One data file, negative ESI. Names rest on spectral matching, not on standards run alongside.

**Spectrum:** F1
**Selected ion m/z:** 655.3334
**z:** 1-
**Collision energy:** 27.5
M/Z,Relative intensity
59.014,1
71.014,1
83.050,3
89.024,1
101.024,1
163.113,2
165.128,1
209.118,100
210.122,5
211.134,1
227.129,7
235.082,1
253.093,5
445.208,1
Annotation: Composition C33H51O13-; not identified further.
Peak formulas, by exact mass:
209.118 C12H17O3-
227.129 C12H19O4-
253.093 C9H17O8-

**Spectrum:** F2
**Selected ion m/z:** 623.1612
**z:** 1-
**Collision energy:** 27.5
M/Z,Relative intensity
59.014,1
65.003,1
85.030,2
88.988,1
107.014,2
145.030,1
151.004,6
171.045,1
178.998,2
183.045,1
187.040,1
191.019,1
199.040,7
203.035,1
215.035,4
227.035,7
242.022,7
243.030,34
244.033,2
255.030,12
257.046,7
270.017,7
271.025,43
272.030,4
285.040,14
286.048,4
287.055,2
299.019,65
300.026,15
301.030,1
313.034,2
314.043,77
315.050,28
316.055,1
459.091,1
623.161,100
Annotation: Neutral formula C28H32O16 ([M-H]-); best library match isorhamnetin-3-O-rutinoside, SMILES COc1cc(-c2oc3cc(O)cc(O)c3c(=O)c2OC2OC(COC3OC(C)C(O)C(O)C3O)C(O)C(O)C2O)ccc1O. Could also be Isorhamnetin 3-O-neohesperidoside (COc1cc(-c2oc3cc(O)cc(O)c3c(=O)c2OC2OC(CO)C(O)C(O)C2OC2OC(C)C(O)C(O)C2O)ccc1O). Compound class: Phenylpropanoids and polyketides > Flavonoids.
Peak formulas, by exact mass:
183.045 C12H7O2-
187.040 C11H7O3-
199.040 C12H7O3-
215.035 C12H7O4-
227.035 C13H7O4-
243.030 C13H7O5-
257.046 C14H9O5-
285.040 C15H9O6-
314.043 C16H10O7-•
623.161 C28H31O16- precursor

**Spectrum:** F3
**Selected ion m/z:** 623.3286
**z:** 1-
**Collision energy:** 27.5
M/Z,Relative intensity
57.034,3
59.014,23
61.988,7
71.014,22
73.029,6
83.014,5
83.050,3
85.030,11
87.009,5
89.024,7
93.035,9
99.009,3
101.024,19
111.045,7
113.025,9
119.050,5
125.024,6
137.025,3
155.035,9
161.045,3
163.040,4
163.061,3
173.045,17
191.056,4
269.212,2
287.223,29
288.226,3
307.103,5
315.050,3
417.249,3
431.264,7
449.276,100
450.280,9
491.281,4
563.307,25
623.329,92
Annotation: Composition C29H51O14-; not identified further.
Peak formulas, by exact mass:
59.014 C2H3O2-
71.014 C3H3O2-
73.029 C3H5O2-
83.014 C4H3O2-
85.030 C4H5O2-
87.009 C3H3O3-
89.024 C3H5O3-
93.035 C6H5O-
101.024 C4H5O3-
111.045 C6H7O2-
113.025 C5H5O3-
119.050 C8H7O-
125.024 C6H5O3-
155.035 C7H7O4-
173.045 C7H9O5-
287.223 C16H31O4-
431.264 C22H39O8-
449.276 C22H41O9-
563.307 C27H47O12- (loss of C2H4O2)
623.329 C29H51O14- precursor

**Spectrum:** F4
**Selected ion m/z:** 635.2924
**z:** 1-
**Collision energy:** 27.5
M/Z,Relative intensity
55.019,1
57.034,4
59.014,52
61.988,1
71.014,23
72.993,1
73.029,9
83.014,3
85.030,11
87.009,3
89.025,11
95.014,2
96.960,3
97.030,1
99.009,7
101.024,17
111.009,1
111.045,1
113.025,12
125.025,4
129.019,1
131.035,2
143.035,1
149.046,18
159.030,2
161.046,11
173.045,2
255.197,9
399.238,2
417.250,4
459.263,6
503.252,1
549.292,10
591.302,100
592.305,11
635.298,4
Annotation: Level 4: C29H47O15-.
Peak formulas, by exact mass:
59.014 C2H3O2-
71.014 C3H3O2-
73.029 C3H5O2-
85.030 C4H5O2-
89.025 C3H5O3-
99.009 C4H3O3-
101.024 C4H5O3-
113.025 C5H5O3-
149.046 C5H9O5-
161.046 C6H9O5-
255.197 C15H27O3-
417.250 C21H37O8-
549.292 C26H45O12- (loss of C3H2O3)
591.302 C28H47O13- (loss of CO2)
635.298 C29H47O15- precursor

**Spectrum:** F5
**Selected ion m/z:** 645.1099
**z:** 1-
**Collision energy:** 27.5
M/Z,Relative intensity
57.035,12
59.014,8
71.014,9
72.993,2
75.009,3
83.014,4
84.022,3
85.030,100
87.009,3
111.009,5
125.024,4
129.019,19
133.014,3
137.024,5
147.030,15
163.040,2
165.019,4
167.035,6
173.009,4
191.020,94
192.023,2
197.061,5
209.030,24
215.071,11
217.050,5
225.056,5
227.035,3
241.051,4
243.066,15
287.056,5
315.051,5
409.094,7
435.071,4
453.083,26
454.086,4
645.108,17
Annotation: Composition C29H25O17-; not identified further.
Peak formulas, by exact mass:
57.035 C3H5O-
59.014 C2H3O2-
71.014 C3H3O2-
85.030 C4H5O2-
111.009 C5H3O3-
125.024 C6H5O3-
129.019 C5H5O4-
137.024 C7H5O3-
147.030 C5H7O5-
167.035 C8H7O4-
173.009 C6H5O6-
191.020 C6H7O7-
197.061 C13H9O2-
209.030 C6H9O8-
215.071 C13H11O3-
217.050 C12H9O4-
225.056 C14H9O3-
241.051 C14H9O4-
243.066 C14H11O4-
287.056 C15H11O6-
315.051 C16H11O7-
409.094 C22H17O8-
453.083 C23H17O10-
645.108 C29H25O17- precursor

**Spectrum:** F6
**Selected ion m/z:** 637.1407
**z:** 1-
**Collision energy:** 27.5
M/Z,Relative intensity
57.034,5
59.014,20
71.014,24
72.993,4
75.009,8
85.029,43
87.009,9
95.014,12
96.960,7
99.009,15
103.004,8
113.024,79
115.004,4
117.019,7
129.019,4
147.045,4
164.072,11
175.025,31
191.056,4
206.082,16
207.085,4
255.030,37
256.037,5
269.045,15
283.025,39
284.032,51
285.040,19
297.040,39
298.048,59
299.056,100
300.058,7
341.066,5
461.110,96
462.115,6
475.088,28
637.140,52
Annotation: C28H29O17-; most likely C28H30O17 as [M-H]-. No structure assigned.
Peak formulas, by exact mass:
57.034 C3H5O-
59.014 C2H3O2-
71.014 C3H3O2-
75.009 C2H3O3-
85.029 C4H5O2-
87.009 C3H3O3-
95.014 C5H3O2-
99.009 C4H3O3-
103.004 C3H3O4-
113.024 C5H5O3-
115.004 C4H3O4-
117.019 C4H5O4-
129.019 C5H5O4-
175.025 C6H7O6-
269.045 C15H9O5-
284.032 C15H8O6-•
297.040 C16H9O6-
298.048 C16H10O6-•
299.056 C16H11O6-
461.110 C22H21O11-
475.088 C22H19O12-
637.140 C28H29O17- precursor

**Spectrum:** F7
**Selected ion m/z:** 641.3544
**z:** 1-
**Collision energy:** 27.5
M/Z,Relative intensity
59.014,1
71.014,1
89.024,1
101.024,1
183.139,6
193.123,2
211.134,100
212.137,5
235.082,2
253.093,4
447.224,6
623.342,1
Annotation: Formula only (level 4): ion C33H53O12-; adduct uncertain.
Peak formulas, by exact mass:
183.139 C11H19O2-
211.134 C12H19O3-
447.224 C21H35O10-

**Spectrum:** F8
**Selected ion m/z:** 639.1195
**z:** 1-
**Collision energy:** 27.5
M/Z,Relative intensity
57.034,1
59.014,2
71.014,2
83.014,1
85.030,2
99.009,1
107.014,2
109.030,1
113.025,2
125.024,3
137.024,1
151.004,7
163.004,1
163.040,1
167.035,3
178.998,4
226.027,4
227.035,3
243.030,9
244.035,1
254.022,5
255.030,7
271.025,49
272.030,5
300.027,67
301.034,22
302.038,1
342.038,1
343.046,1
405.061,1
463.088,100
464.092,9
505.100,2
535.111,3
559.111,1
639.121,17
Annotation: C27H27O18-; most likely C27H28O18 as [M-H]-. No structure assigned. Likely class: Flavonoids.
Peak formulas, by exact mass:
243.030 C13H7O5-
300.027 C15H8O7-•
463.088 C21H19O12-
639.121 C27H27O18- precursor

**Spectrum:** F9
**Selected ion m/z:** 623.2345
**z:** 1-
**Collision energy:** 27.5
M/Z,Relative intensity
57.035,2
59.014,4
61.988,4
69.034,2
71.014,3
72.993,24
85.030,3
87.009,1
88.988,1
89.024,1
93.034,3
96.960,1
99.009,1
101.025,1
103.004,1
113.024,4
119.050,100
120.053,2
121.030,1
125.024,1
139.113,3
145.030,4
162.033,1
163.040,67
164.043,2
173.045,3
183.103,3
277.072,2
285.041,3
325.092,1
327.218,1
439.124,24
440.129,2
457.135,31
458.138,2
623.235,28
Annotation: C30H39O14-; most likely C30H40O14 as [M-H]-. No structure assigned.
Peak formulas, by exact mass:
59.014 C2H3O2-
72.993 C2HO3-
119.050 C8H7O-
145.030 C9H5O2-
163.040 C9H7O3-
439.124 C20H23O11-
457.135 C20H25O12-
623.235 C30H39O14- precursor

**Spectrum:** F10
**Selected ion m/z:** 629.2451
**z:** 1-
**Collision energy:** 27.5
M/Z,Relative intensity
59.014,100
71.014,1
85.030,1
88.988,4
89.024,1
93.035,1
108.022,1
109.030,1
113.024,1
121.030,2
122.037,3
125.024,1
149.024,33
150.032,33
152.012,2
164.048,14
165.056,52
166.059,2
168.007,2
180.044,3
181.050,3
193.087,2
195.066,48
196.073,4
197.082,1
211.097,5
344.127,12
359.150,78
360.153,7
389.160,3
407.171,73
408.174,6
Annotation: C29H41O15-; most likely C27H38O13 as [M+CH3COO]-. No structure assigned. Likely class: Lignan glycosides.
Peak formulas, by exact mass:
59.014 C2H3O2-
149.024 C8H5O3-
150.032 C8H6O3-•
164.048 C9H8O3-•
165.056 C9H9O3-
195.066 C10H11O4-
211.097 C11H15O4-
344.127 C19H20O6-•
359.150 C20H23O6-
407.171 C21H27O8-
Candidates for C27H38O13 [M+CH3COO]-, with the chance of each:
COc1cc(C(O)C(CO)Oc2c(OC)cc(CCCO)cc2OC)ccc1OC1OC(CO)C(O)C(O)C1O: 0.49
none of these: 0.51

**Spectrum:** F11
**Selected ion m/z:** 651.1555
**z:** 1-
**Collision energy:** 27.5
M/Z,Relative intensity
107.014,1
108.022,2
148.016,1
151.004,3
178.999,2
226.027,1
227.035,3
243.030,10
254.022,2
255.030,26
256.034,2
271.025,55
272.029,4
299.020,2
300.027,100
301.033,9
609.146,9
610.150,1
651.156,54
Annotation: C29H31O17-; most likely C29H32O17 as [M-H]-. No structure assigned. Likely class: Flavonoids.
Peak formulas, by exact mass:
243.030 C13H7O5-
300.027 C15H8O7-•
609.146 C27H29O16- (loss of C2H2O)
651.156 C29H31O17- precursor

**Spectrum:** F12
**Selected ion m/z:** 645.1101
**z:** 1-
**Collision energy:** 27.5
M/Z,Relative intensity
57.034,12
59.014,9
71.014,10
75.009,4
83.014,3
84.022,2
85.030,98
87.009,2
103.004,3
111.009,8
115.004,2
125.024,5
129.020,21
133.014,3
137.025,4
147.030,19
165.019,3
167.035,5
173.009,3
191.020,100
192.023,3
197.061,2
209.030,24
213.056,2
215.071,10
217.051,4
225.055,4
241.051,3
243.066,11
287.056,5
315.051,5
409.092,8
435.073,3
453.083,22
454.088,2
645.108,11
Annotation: Composition C29H25O17-; not identified further.
Peak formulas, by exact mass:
57.034 C3H5O-
59.014 C2H3O2-
71.014 C3H3O2-
85.030 C4H5O2-
111.009 C5H3O3-
125.024 C6H5O3-
129.020 C5H5O4-
137.025 C7H5O3-
147.030 C5H7O5-
167.035 C8H7O4-
191.020 C6H7O7-
209.030 C6H9O8-
215.071 C13H11O3-
225.055 C14H9O3-
243.066 C14H11O4-
287.056 C15H11O6-
315.051 C16H11O7-
409.092 C22H17O8-
453.083 C23H17O10-
645.108 C29H25O17- precursor

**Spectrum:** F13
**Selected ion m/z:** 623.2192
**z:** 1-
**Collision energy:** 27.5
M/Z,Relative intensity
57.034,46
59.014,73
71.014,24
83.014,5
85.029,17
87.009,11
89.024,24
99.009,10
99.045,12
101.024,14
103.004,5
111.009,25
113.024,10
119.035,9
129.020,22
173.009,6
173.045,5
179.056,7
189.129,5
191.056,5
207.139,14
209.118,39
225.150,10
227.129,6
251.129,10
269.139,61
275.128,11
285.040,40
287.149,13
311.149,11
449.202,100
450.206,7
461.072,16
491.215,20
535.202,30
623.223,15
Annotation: Composition C26H39O17-; not identified further.
Peak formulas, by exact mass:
57.034 C3H5O-
59.014 C2H3O2-
71.014 C3H3O2-
83.014 C4H3O2-
85.029 C4H5O2-
87.009 C3H3O3-
89.024 C3H5O3-
99.009 C4H3O3-
99.045 C5H7O2-
101.024 C4H5O3-
103.004 C3H3O4-
111.009 C5H3O3-
113.024 C5H5O3-
119.035 C4H7O4-
129.020 C5H5O4-
173.009 C6H5O6-
173.045 C7H9O5-
179.056 C6H11O6-
189.129 C13H17O-
191.056 C7H11O6-
207.139 C13H19O2-
209.118 C12H17O3-
225.150 C13H21O3-
227.129 C12H19O4-
251.129 C14H19O4-
269.139 C14H21O5-
275.128 C16H19O4-
285.040 C15H9O6-
449.202 C20H33O11-
491.215 C22H35O12-
623.223 C26H39O17- precursor

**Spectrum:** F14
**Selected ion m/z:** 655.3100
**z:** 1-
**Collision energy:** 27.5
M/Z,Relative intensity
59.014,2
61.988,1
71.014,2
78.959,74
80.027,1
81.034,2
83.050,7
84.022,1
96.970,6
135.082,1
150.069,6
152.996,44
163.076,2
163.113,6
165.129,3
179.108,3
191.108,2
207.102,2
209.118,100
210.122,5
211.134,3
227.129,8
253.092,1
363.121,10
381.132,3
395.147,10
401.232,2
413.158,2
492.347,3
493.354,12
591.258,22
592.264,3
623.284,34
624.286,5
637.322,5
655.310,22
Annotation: C29H52O14P-; most likely C29H53O14P as [M-H]-. No structure assigned. Likely class: Glycerophospholipids.
Peak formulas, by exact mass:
78.959 O3P-
83.050 C5H7O-
96.970 H2O4P-
152.996 C3H6O5P-
163.113 C11H15O-
209.118 C12H17O3-
227.129 C12H19O4-
363.121 C15H24O8P-
395.147 C16H28O9P-
591.258 C27H44O12P- (loss of C2H8O2)
623.284 C28H48O13P- (loss of CH4O)
655.310 C29H52O14P- precursor

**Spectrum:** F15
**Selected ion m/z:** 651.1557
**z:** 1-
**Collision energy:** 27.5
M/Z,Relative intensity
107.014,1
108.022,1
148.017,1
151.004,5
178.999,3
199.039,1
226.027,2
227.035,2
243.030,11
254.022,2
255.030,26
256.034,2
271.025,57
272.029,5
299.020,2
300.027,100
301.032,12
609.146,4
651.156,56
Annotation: C29H31O17-; most likely C29H32O17 as [M-H]-. No structure assigned. Likely class: Flavonoids.
Peak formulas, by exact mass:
243.030 C13H7O5-
300.027 C15H8O7-•
651.156 C29H31O17- precursor

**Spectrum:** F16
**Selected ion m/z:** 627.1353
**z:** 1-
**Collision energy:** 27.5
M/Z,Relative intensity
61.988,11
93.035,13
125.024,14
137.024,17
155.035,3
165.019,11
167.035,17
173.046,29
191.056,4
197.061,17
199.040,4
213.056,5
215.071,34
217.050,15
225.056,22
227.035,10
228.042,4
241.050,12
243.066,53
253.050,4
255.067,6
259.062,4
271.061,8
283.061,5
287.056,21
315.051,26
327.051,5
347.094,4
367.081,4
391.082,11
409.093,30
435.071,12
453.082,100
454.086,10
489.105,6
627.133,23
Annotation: Composition C30H27O15-; not identified further.
Peak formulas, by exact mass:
93.035 C6H5O-
125.024 C6H5O3-
137.024 C7H5O3-
165.019 C8H5O4-
167.035 C8H7O4-
173.046 C7H9O5-
197.061 C13H9O2-
213.056 C13H9O3-
215.071 C13H11O3-
217.050 C12H9O4-
225.056 C14H9O3-
227.035 C13H7O4-
243.066 C14H11O4-
255.067 C15H11O4-
259.062 C14H11O5-
271.061 C15H11O5-
283.061 C16H11O5-
287.056 C15H11O6-
315.051 C16H11O7-
327.051 C17H11O7-
391.082 C22H15O7-
409.093 C22H17O8-
453.082 C23H17O10-
489.105 C23H21O12-
627.133 C30H27O15- precursor

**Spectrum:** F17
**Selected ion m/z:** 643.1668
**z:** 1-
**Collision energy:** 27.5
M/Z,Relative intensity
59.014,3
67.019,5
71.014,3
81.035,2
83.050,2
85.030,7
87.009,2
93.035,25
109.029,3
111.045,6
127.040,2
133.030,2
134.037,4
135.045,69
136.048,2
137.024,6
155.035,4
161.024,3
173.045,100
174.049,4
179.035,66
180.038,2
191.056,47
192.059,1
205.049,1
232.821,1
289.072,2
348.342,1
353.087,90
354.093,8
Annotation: C31H31O15-; most likely C31H32O15 as [M-H]-. No structure assigned.
Peak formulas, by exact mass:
67.019 C4H3O-
85.030 C4H5O2-
93.035 C6H5O-
111.045 C6H7O2-
135.045 C8H7O2-
137.024 C7H5O3-
155.035 C7H7O4-
173.045 C7H9O5-
179.035 C9H7O4-
191.056 C7H11O6-
353.087 C16H17O9-

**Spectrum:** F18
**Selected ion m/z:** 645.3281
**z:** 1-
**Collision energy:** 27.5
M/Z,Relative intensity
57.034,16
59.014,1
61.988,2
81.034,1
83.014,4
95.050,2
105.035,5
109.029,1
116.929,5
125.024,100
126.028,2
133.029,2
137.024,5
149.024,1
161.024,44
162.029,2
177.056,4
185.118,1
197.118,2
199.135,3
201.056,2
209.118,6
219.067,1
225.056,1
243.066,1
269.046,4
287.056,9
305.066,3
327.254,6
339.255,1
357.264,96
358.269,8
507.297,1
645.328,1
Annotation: C35H49O11-; most likely C35H50O11 as [M-H]-. No structure assigned.
Peak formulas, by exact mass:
57.034 C3H5O-
105.035 C7H5O-
125.024 C6H5O3-
137.024 C7H5O3-
161.024 C9H5O3-
209.118 C12H17O3-
269.046 C15H9O5-
287.056 C15H11O6-
357.264 C20H37O5-
645.328 C35H49O11- precursor

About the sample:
Source given for the study: Biancaea decapetala
Instrument: Q Exactive
Title: Reference metabolome of Biancaea decapetala, several tissues, redundant spectra removed
